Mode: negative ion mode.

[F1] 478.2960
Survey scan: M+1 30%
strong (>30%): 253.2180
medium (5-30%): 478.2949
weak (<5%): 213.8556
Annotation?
Likely formula C23H46NO7P ([M-H]-, ion C23H45NO7P-). Likely class: Glycerophospholipids. It comes off at 1.4 min. Collision energy 25.
Peak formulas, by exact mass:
253.2180 C16H29O2-
478.2949 precursor
Candidates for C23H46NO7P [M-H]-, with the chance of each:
CCCCCCC=CCCCCCCCC(=O)OCC(O)COP(=O)(O)OCCN(C)C (in silico), p=0.15
not listed, p=0.85

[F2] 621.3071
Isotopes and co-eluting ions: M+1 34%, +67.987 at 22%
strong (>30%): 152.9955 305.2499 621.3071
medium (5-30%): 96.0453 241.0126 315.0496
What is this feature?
lysophosphatidylinositol; LPI 20:3; C29H51O12P; [M-H]-. It comes off at 1.4 min. Collision energy 25.
Peak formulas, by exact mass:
152.9955 C3H6O5P-
241.0126 C6H10O8P-
305.2499 C20H33O2-
315.0496 C9H16O10P-
621.3071 precursor

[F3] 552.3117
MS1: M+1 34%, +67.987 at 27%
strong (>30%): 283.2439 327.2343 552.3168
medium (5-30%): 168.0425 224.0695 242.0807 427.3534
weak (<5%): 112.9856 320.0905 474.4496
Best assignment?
Ion formula C29H47NO7P-; adduct and structure open. It comes off at 1.4 min. Collision energy 25.
Peak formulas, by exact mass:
224.0695 C7H15NO5P-
242.0807 C7H17NO6P-
283.2439 C21H31-
320.0905 C12H19NO7P-
327.2343 C22H31O2-
552.3168 precursor

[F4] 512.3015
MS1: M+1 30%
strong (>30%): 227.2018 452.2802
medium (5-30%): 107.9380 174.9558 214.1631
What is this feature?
lysophosphatidylcholine; LPC 14:0; C22H46NO7P; [M+HCOO]-. It comes off at 1.3 min. Collision energy 25.
Peak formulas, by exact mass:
227.2018 C14H27O2-
452.2802 C21H43NO7P- loss of C2H4O2

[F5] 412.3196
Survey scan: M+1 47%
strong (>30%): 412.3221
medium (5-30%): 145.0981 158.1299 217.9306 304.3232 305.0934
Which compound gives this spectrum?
No annotation. It comes off at 1.3 min. Collision energy 25.

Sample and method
Organism or sample type: Homo sapiens
Mass spectrometer: ABI Sciex 6600 TripleTOF
Study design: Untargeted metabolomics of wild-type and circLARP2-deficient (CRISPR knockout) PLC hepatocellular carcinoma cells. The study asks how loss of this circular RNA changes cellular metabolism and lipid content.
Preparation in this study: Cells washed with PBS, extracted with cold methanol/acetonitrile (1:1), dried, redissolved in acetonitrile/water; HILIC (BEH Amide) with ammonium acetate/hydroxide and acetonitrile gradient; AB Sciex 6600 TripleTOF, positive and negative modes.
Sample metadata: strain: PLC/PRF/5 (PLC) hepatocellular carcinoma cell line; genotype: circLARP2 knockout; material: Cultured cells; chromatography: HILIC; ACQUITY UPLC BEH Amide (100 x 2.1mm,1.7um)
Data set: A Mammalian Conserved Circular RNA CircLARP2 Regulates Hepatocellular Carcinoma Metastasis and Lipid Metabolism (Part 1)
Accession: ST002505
